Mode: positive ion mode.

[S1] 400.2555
• 112.087(4) C5H10N3+
• 115.087(3) C5H11N2O+
• 116.071(4) C5H10NO2+
• 158.093(22) C6H12N3O2+
• 175.119(12) C6H15N4O2+
• 198.149(6) C11H20NO2+
• 226.144(1) C12H20NO3+ (C6H14N4O2 lost)
• 382.245(2) C18H32N5O4+ (H2O lost)
• 383.229(1) C18H31N4O5+ (NH3 lost)
• 400.256(100) C18H34N5O5+ (precursor)
ID: Likely formula C18H33N5O5 ([M+H]+, ion C18H34N5O5+). RT 3.8 min.

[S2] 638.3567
• 120.081(5)
• 136.076(22)
• 166.086(4)
• 185.165(13) C10H21N2O+
• 213.160(17) C11H21N2O2+
• 233.129(7) C13H17N2O2+
• 261.124(10) C14H17N2O3+
• 263.139(100) C14H19N2O3+
• 264.143(7)
• 426.202(18) C23H28N3O5+
ID: Likely formula C34H47N5O7 ([M+H]+, ion C34H48N5O7+). RT 3.8 min.

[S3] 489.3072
• 120.081(28)
• 183.149(47) C10H19N2O+
• 211.144(69) C11H19N2O2+
• 217.134(76) C13H17N2O+
• 245.129(100) C14H17N2O2+
• 245.186(21) C12H25N2O3+
• 263.139(25) C14H19N2O3+
• 342.239(54) C17H32N3O4+ (C9H9NO lost)
• 358.213(23) C20H28N3O3+ (C6H13NO2 lost)
• 489.307(24) C26H41N4O5+ (precursor)
ID: Likely formula C26H40N4O5 ([M+H]+, ion C26H41N4O5+). Likely class: Polypeptides. RT 3.8 min.

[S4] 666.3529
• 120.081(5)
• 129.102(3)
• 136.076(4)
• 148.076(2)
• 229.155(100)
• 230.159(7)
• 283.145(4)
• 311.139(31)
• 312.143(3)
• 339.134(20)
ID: No annotation. RT 3.8 min.

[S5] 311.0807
• 108.044(7) C6H6NO+
• 155.069(1)
• 156.011(33) C6H6NO2S+ from *S(=O)(=O)c1ccc(N)cc1
• 156.077(31) C6H10N3O2+ from *Nc1cc(OC)nc(OC)n1
• 157.015(1)
• 157.080(1)
• 218.023(9) C6H8N3O4S+ from *S(=O)(=O)Nc1cc(OC)nc(OC)n1
• 245.103(15) C12H13N4O2+ (H2O2S lost)
• 246.107(1)
• 311.081(100) C12H15N4O4S+ (precursor)
ID: C12H14N4O4S, seen as [M+H]+. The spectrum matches Sulfadimethoxine, COc1cc(NS(=O)(=O)c2ccc(N)cc2)nc(OC)n1 (MSI level 2). RT 3.8 min.

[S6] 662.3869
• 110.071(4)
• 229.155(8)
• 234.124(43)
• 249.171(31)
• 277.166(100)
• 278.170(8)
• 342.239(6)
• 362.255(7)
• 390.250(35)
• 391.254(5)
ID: Unassigned. RT 3.9 min.

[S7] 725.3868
• 136.076(8)
• 173.129(13) C8H17N2O2+
• 201.123(52) C9H17N2O3+
• 233.129(6) C13H17N2O2+
• 255.170(14) C13H23N2O3+
• 261.124(9) C14H17N2O3+
• 263.139(100) C14H19N2O3+
• 264.143(7)
• 300.192(63) C14H26N3O4+
• 426.202(17) C23H28N3O5+
ID: Likely formula C37H52N6O9 ([M+H]+, ion C37H53N6O9+). Likely class: Carboxylic acids and derivatives. RT 3.9 min.
Structure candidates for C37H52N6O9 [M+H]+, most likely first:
  CC(C)CC(NC(=O)C(N)CO)C(=O)NC(C(=O)NC(Cc1ccc(O)cc1)C(=O)N1CCCC1C(=O)NC(Cc1ccccc1)C(=O)O)C(C)C (in silico) 10%
  not listed 90%

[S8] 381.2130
• 110.071(35) C5H8N3+
• 194.129(4) C10H16N3O+ (C8H13NO4 lost)
• 222.124(100) C11H16N3O2+ (C7H13NO3 lost)
• 223.127(5)
• 250.119(69) C12H16N3O3+ (C6H13NO2 lost)
• 251.122(4)
• 268.129(20) C12H18N3O4+ (C6H11NO lost)
• 335.208(3)
• 363.202(4)
• 381.213(40) C18H29N4O5+ (precursor)
ID: Likely formula C18H28N4O5 ([M+H]+, ion C18H29N4O5+). Likely class: Carboxylic acids and derivatives. RT 3.9 min.

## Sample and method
Organism or sample type: Pseudomonas sp. OV546
Acquired on: Q Exactive
Method: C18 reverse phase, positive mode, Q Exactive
Strain: Pseudomonas sp. OV546
Extract: methanol-water (1:1)
Medium: R2A
Material: culture supernatant
Dataset: Populus trees 153 microbial isolates
Repository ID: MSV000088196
